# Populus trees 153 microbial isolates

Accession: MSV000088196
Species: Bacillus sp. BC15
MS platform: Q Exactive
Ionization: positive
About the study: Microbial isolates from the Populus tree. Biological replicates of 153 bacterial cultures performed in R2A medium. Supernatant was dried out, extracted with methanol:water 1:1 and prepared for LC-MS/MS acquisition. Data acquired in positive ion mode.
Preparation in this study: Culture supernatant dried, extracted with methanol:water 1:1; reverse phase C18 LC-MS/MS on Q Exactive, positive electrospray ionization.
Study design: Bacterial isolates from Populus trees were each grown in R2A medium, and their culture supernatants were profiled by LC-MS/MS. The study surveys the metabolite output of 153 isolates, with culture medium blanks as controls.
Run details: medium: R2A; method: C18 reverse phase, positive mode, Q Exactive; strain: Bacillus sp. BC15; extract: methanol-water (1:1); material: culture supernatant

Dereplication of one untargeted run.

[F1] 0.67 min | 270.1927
10-100% | 211.1442 [C11H19N2O2+ loss of CH5N3],253.1661 [C12H21N4O2+ loss of NH3],270.1927 [C12H24N5O2+ precursor]
0-10% | 110.0714,126.0914 [C7H12NO+],129.1023,156.0770,181.0973,182.1654,183.1494 [C10H19N2O+ loss of C2H5N3O],210.1602 [C11H20N3O+ loss of CH4N2O],211.1087,212.1478,225.1710,228.1710,228.9788,229.1549,254.1702
Assignment: Likely formula C12H23N5O2 ([M+H]+, ion C12H24N5O2+). Class: Carboxylic acids and derivatives.
Chance of each structure for C12H23N5O2 [M+H]+: cyclo(L-Leu-Arg), CC(C)CC1NC(=O)C(CCCNC(=N)N)NC1=O, p=42%; CCC(C)C1NC(=O)C(CCCNC(=N)N)NC1=O (in silico), p=4%; other, p=54%

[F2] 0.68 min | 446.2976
10-100% | 129.1023,198.1237 [C9H16N3O2+],216.1346 [C9H18N3O3+],231.1706 [C11H23N2O3+],256.1657 [C12H22N3O3+],297.1924 [C14H25N4O3+],315.2030 [C14H27N4O4+],446.2979 [C20H40N5O6+ precursor]
0-10% | 130.1057,171.1131 [C8H15N2O2+],183.1495 [C10H19N2O+],185.1650 [C10H21N2O+],197.1285 [C10H17N2O2+],201.1234 [C9H17N2O3+],229.1185 [C10H17N2O4+],229.1550 [C11H21N2O3+],280.1654,316.2066
Assignment: Likely formula C20H39N5O6 ([M+H]+, ion C20H40N5O6+).

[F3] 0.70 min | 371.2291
10-100% | 129.1023,130.0864 [C6H12NO2+],147.1129 [C6H15N2O2+],197.1286 [C10H17N2O2+],371.2289 [C17H31N4O5+ precursor]
0-10% | 110.0713 [C5H8N3+],129.0658 [C5H9N2O2+],132.1017,156.0770,169.1339 [C9H17N2O+],175.1188 [C6H15N4O2+],187.1080 [C8H15N2O3+],198.1318,225.1232 [C11H17N2O3+],260.1969,272.1606 [C12H22N3O4+ loss of C5H9NO],326.2076,353.2170
Assignment: Likely formula C17H30N4O5 ([M+H]+, ion C17H31N4O5+). Class: Polypeptides.
Chance of each structure for C17H30N4O5 [M+H]+: Pyroglutamylisoleucyllysine, CCC(C)C(NC(=O)C1CCC(=O)N1)C(=O)NC(CCCCN)C(=O)O, p=24%; PyroGlu-Leu-Lys, CC(C)CC(NC(=O)C1CCC(=O)N1)C(=O)NC(CCCCN)C(=O)O, p=18%; other, p=58%

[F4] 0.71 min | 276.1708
10-100% | 129.1024,259.1444 [C15H19N2O2+ loss of NH3],276.1710 [C15H22N3O2+ precursor]
0-10% | 112.0758,113.9638,114.0915,120.0808 [C8H10N+],128.1071,130.0865,136.0760,175.0868 [C10H11N2O+],193.9301,203.0816 [C11H11N2O2+ loss of C4H11N],211.9308,211.9409,231.1137,231.1495 [C14H19N2O+ loss of CH3NO],260.1479
Assignment: Likely formula C15H21N3O2 ([M+H]+, ion C15H22N3O2+). Class: Carboxylic acids and derivatives.
Chance of each structure for C15H21N3O2 [M+H]+: 3-(4-aminobutyl)-6-benzylpiperazine-2,5-dione, NCCCCC1NC(=O)C(Cc2ccccc2)NC1=O, p=39%; other, p=61%

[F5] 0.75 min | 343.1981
10-100% | 102.0551 [C4H8NO2+],127.0867 [C6H11N2O+],148.0606 [C5H10NO4+],155.0817 [C7H11N2O2+],197.0922 [C9H13N2O3+],199.1079 [C9H15N2O3+],227.1029 [C10H15N2O4+],240.1709 [C12H22N3O2+],268.1659 [C13H22N3O3+ loss of C2H5NO2]
0-10% | 129.1024,156.0851,173.0923 [C7H13N2O3+],183.1493 [C10H19N2O+],189.1236 [C8H17N2O3+],211.1444,229.1187 [C10H17N2O4+],286.1765 [C13H24N3O4+ loss of C2H3NO],343.1989 [C15H27N4O5+ precursor]
Assignment: Likely formula C15H26N4O5 ([M+H]+, ion C15H27N4O5+). Class: Polypeptides.

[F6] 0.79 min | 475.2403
10-100% | 129.1024,130.0501 [C5H8NO3+],148.0606 [C5H10NO4+],185.1650 [C10H21N2O+],213.1600 [C11H21N2O2+],217.0822 [C8H13N2O5+],229.1550 [C11H21N2O3+],245.0771 [C9H13N2O6+],263.0877 [C9H15N2O7+],376.1718 [C15H26N3O8+ loss of C5H9NO]
0-10% | 102.0551,201.1234 [C9H17N2O3+],215.1391 [C10H19N2O3+],228.0504 [C9H10NO6+],229.1185 [C10H17N2O4+],247.1290 [C10H19N2O5+],260.1972,264.0908
Assignment: Likely formula C20H34N4O9 ([M+H]+, ion C20H35N4O9+).

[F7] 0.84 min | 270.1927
10-100% | 211.1442 [C11H19N2O2+ loss of CH5N3],253.1661 [C12H21N4O2+ loss of NH3],270.1926 [C12H24N5O2+ precursor]
0-10% | 182.1654,183.1493 [C10H19N2O+ loss of C2H5N3O],210.1602 [C11H20N3O+ loss of CH4N2O],212.1477,225.1710,228.1708,229.1549,236.1395,254.1699
Assignment: Likely formula C12H23N5O2 ([M+H]+, ion C12H24N5O2+).
Chance of each structure for C12H23N5O2 [M+H]+: cyclo(L-Leu-Arg), CC(C)CC1NC(=O)C(CCCNC(=N)N)NC1=O, p=42%; CCC(C)C1NC(=O)C(CCCNC(=N)N)NC1=O (in silico), p=4%; other, p=54%

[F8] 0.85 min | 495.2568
10-100% | 110.0714 [C5H8N3+],229.1550 [C11H21N2O3+],239.1142 [C10H15N4O3+],249.0986 [C11H13N4O3+],267.1092 [C11H15N4O4+]
0-10% | 129.1024,132.1020 [C6H14NO2+],156.0771 [C6H10N3O2+],194.0926,209.0924,221.1037 [C10H13N4O2+],230.1586,240.1175,250.0827 [C11H12N3O4+],250.1018,268.1132,451.2308,495.2570 [C22H35N6O7+ precursor]
Assignment: Likely formula C22H34N6O7 ([M+H]+, ion C22H35N6O7+).

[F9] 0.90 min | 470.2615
10-100% | 127.0868 [C6H11N2O+],132.0657 [C5H10NO3+],155.0817 [C7H11N2O2+],229.1187 [C10H17N2O4+],286.1403 [C12H20N3O5+]
0-10% | 129.1024,183.1493,185.1286 [C9H17N2O2+],187.1080 [C8H15N2O3+],226.1190 [C10H16N3O3+],230.1226,242.1503 [C11H20N3O3+],244.1299 [C10H18N3O4+],287.1434,339.2031,357.1775 [C15H25N4O6+],367.1619 [C16H23N4O6+],470.2615 [C21H36N5O7+ precursor]
Assignment: Likely formula C21H35N5O7 ([M+H]+, ion C21H36N5O7+). Class: Polypeptides.

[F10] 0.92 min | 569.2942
10-100% | 132.0657 [C5H10NO3+],143.0818 [C6H11N2O2+],155.0817 [C7H11N2O2+],171.0767 [C7H11N2O3+],245.1136 [C10H17N2O5+],302.1351 [C12H20N3O6+],569.2947 [C25H41N6O9+ precursor]
0-10% | 127.0868 [C6H11N2O+],129.1025,183.1492 [C10H19N2O+],212.1032 [C9H14N3O3+],246.1169,250.1556 [C13H20N3O2+],268.1661 [C13H22N3O3+],297.1922,303.1384,325.1877 [C15H25N4O4+],438.2344
Assignment: Likely formula C25H40N6O9 ([M+H]+, ion C25H41N6O9+). Class: Polypeptides.

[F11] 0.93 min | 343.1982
10-100% | 127.0867 [C6H11N2O+],155.0817 [C7H11N2O2+],240.1709 [C12H22N3O2+],268.1659 [C13H22N3O3+ loss of C2H5NO2]
0-10% | 116.0708,126.0915 [C7H12NO+],129.1024,133.0609,156.0852,169.1339,173.0925,183.1494 [C10H19N2O+],189.1236 [C8H17N2O3+],197.0922,211.1082,211.1444 [C11H19N2O2+],286.1765 [C13H24N3O4+ loss of C2H3NO],343.1978 [C15H27N4O5+ precursor]
Assignment: Ion formula C15H27N4O5+; adduct and structure open. May be an in-source fragment.

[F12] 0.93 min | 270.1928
10-100% | 118.0864 [C5H12NO2+],183.1130 [C9H15N2O2+ loss of C3H9N3],211.1443 [C11H19N2O2+ loss of CH5N3],229.1186,253.1662 [C12H21N4O2+ loss of NH3],270.1928 [C12H24N5O2+ precursor]
0-10% | 138.0915,155.1181,182.1654,183.1494 [C10H19N2O+ loss of C2H5N3O],184.1164,210.1603 [C11H20N3O+ loss of CH4N2O],211.1080,212.1479,228.1709,230.1223,236.1398,254.1695
Assignment: Likely formula C12H23N5O2 ([M+H]+, ion C12H24N5O2+). Class: Carboxylic acids and derivatives.
Chance of each structure for C12H23N5O2 [M+H]+: cyclo(L-Leu-Arg), CC(C)CC1NC(=O)C(CCCNC(=N)N)NC1=O, p=50%; CCC(C)C1NC(=O)C(CCCNC(=N)N)NC1=O (in silico), p=6%; other, p=44%

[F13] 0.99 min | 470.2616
10-100% | 127.0867 [C6H11N2O+],132.0657 [C5H10NO3+],155.0817 [C7H11N2O2+],229.1187 [C10H17N2O4+],286.1402 [C12H20N3O5+],367.1620 [C16H23N4O6+]
0-10% | 110.0713 [C5H8N3+],129.1023,156.0770 [C6H10N3O2+],183.1494 [C10H19N2O+],185.1288 [C9H17N2O2+],226.1189 [C10H16N3O3+],230.1224,242.1502 [C11H20N3O3+],254.1142 [C11H16N3O4+],268.1660,339.2028 [C16H27N4O4+],357.1775 [C15H25N4O6+]
Assignment: Likely formula C21H35N5O7 ([M+H]+, ion C21H36N5O7+). Class: Polypeptides.

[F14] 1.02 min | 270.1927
10-100% | 118.0864 [C5H12NO2+],183.1131 [C9H15N2O2+ loss of C3H9N3],211.1443 [C11H19N2O2+ loss of CH5N3],229.1187,253.1663 [C12H21N4O2+ loss of NH3],270.1928 [C12H24N5O2+ precursor]
0-10% | 103.0392,138.0914,155.1180,183.1493,184.1165,210.1603,211.1081,212.1480,228.1711,230.0792,230.1222,254.1695
Assignment: Likely formula C12H23N5O2 ([M+H]+, ion C12H24N5O2+). Class: Carboxylic acids and derivatives.
Chance of each structure for C12H23N5O2 [M+H]+: cyclo(L-Leu-Arg), CC(C)CC1NC(=O)C(CCCNC(=N)N)NC1=O, p=50%; CCC(C)C1NC(=O)C(CCCNC(=N)N)NC1=O (in silico), p=6%; other, p=44%

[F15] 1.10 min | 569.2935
10-100% | 132.0657 [C5H10NO3+],155.0816 [C7H11N2O2+],171.0766 [C7H11N2O3+],245.1135 [C10H17N2O5+],302.1350 [C12H20N3O6+],569.2938 [C25H41N6O9+ precursor]
0-10% | 127.0867 [C6H11N2O+],143.0817 [C6H11N2O2+],183.1493 [C10H19N2O+],212.1033 [C9H14N3O3+],246.1171,250.1553 [C13H20N3O2+],268.1660 [C13H22N3O3+],297.1924 [C14H25N4O3+],303.1385,325.1876 [C15H25N4O4+],410.2406,438.2357
Assignment: Likely formula C25H40N6O9 ([M+H]+, ion C25H41N6O9+). Class: Polypeptides.

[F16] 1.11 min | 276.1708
10-100% | 259.1444 [C15H19N2O2+ loss of NH3],260.1481,276.1710 [C15H22N3O2+ precursor]
0-10% | 112.0758,113.9638,115.0755,116.0707,118.0864,120.0809 [C8H10N+],129.1023,130.0864,131.9743,175.0867 [C10H11N2O+],193.9301,203.0817,211.9312,211.9409,231.1496 [C14H19N2O+ loss of CH3NO]
Assignment: Likely formula C15H21N3O2 ([M+H]+, ion C15H22N3O2+).
Chance of each structure for C15H21N3O2 [M+H]+: 3-(4-aminobutyl)-6-benzylpiperazine-2,5-dione, NCCCCC1NC(=O)C(Cc2ccccc2)NC1=O, p=39%; other, p=61%

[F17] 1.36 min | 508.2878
10-100% | 166.0613 [C7H8N3O2+],207.1243 [C10H15N4O+],227.1140 [C9H15N4O3+],235.1192 [C11H15N4O2+],237.0987 [C10H13N4O3+],306.1565 [C14H20N5O3+],324.1670 [C14H22N5O4+],325.1702,508.2879 [C23H38N7O6+ precursor]
0-10% | 110.0714 [C5H8N3+],129.1022,157.1335 [C8H17N2O+],215.1393 [C10H19N2O3+],216.1424,236.1231,253.1298,307.1595,419.2412 [C20H31N6O4+ loss of C3H7NO2]
Assignment: Ion formula C23H38N7O6+; adduct and structure open. Class: Polypeptides. May be an in-source fragment.

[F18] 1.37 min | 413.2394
10-100% | 126.0550 [C6H8NO2+],199.1079 [C9H15N2O3+],219.1342 [C9H19N2O4+],314.1714 [C14H24N3O5+ loss of C5H9NO],316.1870 [C14H26N3O5+ loss of C5H7NO],413.2389 [C19H33N4O6+ precursor]
0-10% | 129.1024,171.1128 [C8H15N2O2+],183.1492 [C10H19N2O+],195.1128 [C10H15N2O2+],201.1238 [C9H17N2O3+],203.1027 [C8H15N2O4+],211.1440 [C11H19N2O2+],213.1237 [C10H17N2O3+],296.1607 [C14H22N3O4+],298.1767 [C14H24N3O4+],317.1905,395.2289 [C19H31N4O5+ loss of H2O]
Assignment: Likely formula C19H32N4O6 ([M+H]+, ion C19H33N4O6+). Class: Polypeptides.
Chance of each structure for C19H32N4O6 [M+H]+: CC(C)C(NC(=O)C(NC(=O)C1CCCN1C(=O)C1CCCN1)C(C)O)C(=O)O (in silico), p=20%; other, p=80%

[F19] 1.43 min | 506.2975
10-100% | 129.1023,215.1393 [C10H19N2O3+],292.1657 [C15H22N3O3+],378.2027 [C19H28N3O5+]
0-10% | 130.1057,136.0758,169.1337,216.1429,233.1287,245.1135,247.1443,261.1237 [C14H17N2O3+],263.1394,274.1557,275.1391,293.1689,379.2057,506.2983 [C25H40N5O6+ precursor]
Assignment: Likely formula C25H39N5O6 ([M+H]+, ion C25H40N5O6+). Class: Polypeptides.
Chance of each structure for C25H39N5O6 [M+H]+: CC(C)C(NC(=O)C1CCCN1C(=O)C(Cc1ccc(O)cc1)NC(=O)C(N)CCCCN)C(=O)O (in silico), p=21%; other, p=79%

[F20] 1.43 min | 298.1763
10-100% | 167.1544 [C10H19N2+],195.1493 [C11H19N2O+],201.1235 [C9H17N2O3+ loss of C5H7NO],223.1443 [C12H19N2O2+ loss of C2H5NO2],298.1764 [C14H24N3O4+ precursor]
0-10% | 100.0757,110.0713,120.0808,129.1023,136.0619,156.0768,167.0818,168.1578,173.1285,196.1529,211.1442 [C11H19N2O2+ loss of C3H5NO2],224.1481,280.1657
Assignment: Tentative composition C14H24N3O4+.

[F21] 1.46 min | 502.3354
10-100% | 129.1023,389.2511 [C16H33N6O5+],502.3352 [C22H44N7O6+ precursor]
0-10% | 147.1128 [C6H15N2O2+],156.0770 [C6H10N3O2+],175.1190 [C6H15N4O2+],215.1393 [C10H19N2O3+],241.1297 [C10H17N4O3+],243.1342 [C11H19N2O4+],260.1971 [C12H26N3O3+],271.1768 [C12H23N4O3+],345.2253,355.1228,371.2407 [C16H31N6O4+],372.2243 [C16H30N5O5+],390.2541,458.3088 [C20H40N7O5+ loss of C2H4O],485.3073
Assignment: Likely formula C22H43N7O6 ([M+H]+, ion C22H44N7O6+).

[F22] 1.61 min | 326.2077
10-100% | 116.0707 [C5H10NO2+],183.1494 [C10H19N2O+],211.1443 [C11H19N2O2+]
0-10% | 153.1388,181.0974,181.1338,184.1527,209.0924,209.1286,212.1479,229.1550 [C11H21N2O3+ loss of C5H7NO],326.2077 [C16H28N3O4+ precursor]
Assignment: Likely formula C16H27N3O4 ([M+H]+, ion C16H28N3O4+).
Chance of each structure for C16H27N3O4 [M+H]+: Pro-Ile-Pro, CCC(C)C(NC(=O)C1CCCN1)C(=O)N1CCCC1C(=O)O, p=40%; Pro-Leu-Pro, CC(C)CC(NC(=O)C1CCCN1)C(=O)N1CCCC1C(=O)O, p=14%; other, p=46%

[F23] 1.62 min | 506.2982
10-100% | 129.1023,169.1337 [C9H17N2O+],195.1130 [C10H15N2O2+],197.1286 [C10H17N2O2+],213.1236 [C10H17N2O3+],215.1393 [C10H19N2O3+],294.1814 [C15H24N3O3+],310.1765 [C15H24N3O4+],311.1800,407.2294 [C20H31N4O5+ loss of C5H9NO]
0-10% | 116.0708 [C5H10NO2+],126.0550 [C6H8NO2+],214.1271,245.1137,378.2018,391.2337,408.2325,506.3010 [C25H40N5O6+ precursor]
Assignment: Likely formula C25H39N5O6 ([M+H]+, ion C25H40N5O6+). Class: Polypeptides.
Chance of each structure for C25H39N5O6 [M+H]+: CC(C)C(N)C(=O)N1CCCC1C(=O)N1CCCC1C(=O)N1CCCC1C(=O)N1CCCC1C(=O)O (in silico), p=20%; other, p=80%

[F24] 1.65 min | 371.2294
10-100% | 127.0867 [C6H11N2O+],129.1023,155.0816 [C7H11N2O2+],222.1239 [C11H16N3O2+],226.1552 [C11H20N3O2+],240.1345 [C11H18N3O3+],254.1501 [C12H20N3O3+],258.1451 [C11H20N3O4+],371.2291 [C17H31N4O5+ precursor]
0-10% | 132.1020 [C6H14NO2+],141.1023 [C7H13N2O+],148.0606 [C5H10NO4+],195.1129 [C10H15N2O2+],197.1285 [C10H17N2O2+],223.1080 [C11H15N2O3+],241.1382,335.2079,353.2187 [C17H29N4O4+ loss of H2O]
Assignment: Likely formula C17H30N4O5 ([M+H]+, ion C17H31N4O5+). Class: Polypeptides.

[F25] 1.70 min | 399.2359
10-100% | 268.1407 [C11H18N5O3+],286.1513 [C11H20N5O4+],399.2356 [C17H31N6O5+ precursor]
0-10% | 110.0714,112.0870,116.0707,129.1023,132.1021,173.0923 [C7H13N2O3+],209.0923 [C10H13N2O3+],226.1188,229.1549 [C11H21N2O3+],240.1456,251.1143 [C11H15N4O3+],269.1249,287.1552,365.1821,382.2091
Assignment: Likely formula C17H30N6O5 ([M+H]+, ion C17H31N6O5+).

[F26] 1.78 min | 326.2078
10-100% | 116.0707 [C5H10NO2+],136.0758 [C8H10NO+],183.1493 [C10H19N2O+],211.1442 [C11H19N2O2+]
0-10% | 107.0492,129.1023,153.1387,181.1338,184.1527,209.0921,209.1287,212.1478,221.0924,229.1549 [C11H21N2O3+ loss of C5H7NO],299.1392,326.2077 [C16H28N3O4+ precursor]
Assignment: Likely formula C16H27N3O4 ([M+H]+, ion C16H28N3O4+).

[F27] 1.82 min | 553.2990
10-100% | 127.0867 [C6H11N2O+],155.0816 [C7H11N2O2+],229.1185 [C10H17N2O4+],286.1400 [C12H20N3O5+],553.2991 [C25H41N6O8+ precursor]
0-10% | 129.1023,132.0656 [C5H10NO3+],183.1494 [C10H19N2O+],212.1031 [C9H14N3O3+],230.1221,240.1708,250.1552 [C13H20N3O2+],268.1657 [C13H22N3O3+],287.1437,297.1925 [C14H25N4O3+],325.1873,394.2452,422.2401 [C20H32N5O5+]
Assignment: Likely formula C25H40N6O8 ([M+H]+, ion C25H41N6O8+). Class: Polypeptides.

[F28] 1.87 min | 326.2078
10-100% | 116.0707 [C5H10NO2+],183.1494 [C10H19N2O+],211.1443 [C11H19N2O2+]
0-10% | 120.0810,129.1023,136.0759,184.1528,190.0864,212.1481,229.1551 [C11H21N2O3+ loss of C5H7NO],326.2081 [C16H28N3O4+ precursor]
Assignment: Likely formula C16H27N3O4 ([M+H]+, ion C16H28N3O4+).
Chance of each structure for C16H27N3O4 [M+H]+: Pro-Ile-Pro, CCC(C)C(NC(=O)C1CCCN1)C(=O)N1CCCC1C(=O)O, p=40%; Pro-Leu-Pro, CC(C)CC(NC(=O)C1CCCN1)C(=O)N1CCCC1C(=O)O, p=14%; other, p=46%

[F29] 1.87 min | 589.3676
10-100% | 476.2834 [C19H38N7O7+],589.3675 [C25H49N8O8+ precursor]
0-10% | 129.1023,173.1286 [C8H17N2O2+],175.1190,201.1235 [C9H17N2O3+],216.1344,229.1549,241.1299 [C10H17N4O3+],259.1404,271.1765 [C12H23N4O3+],302.1715,372.2245 [C16H30N5O5+],441.2458,458.2725 [C19H36N7O6+],477.2864,571.3568,572.3406
Assignment: Likely formula C25H48N8O8 ([M+H]+, ion C25H49N8O8+).
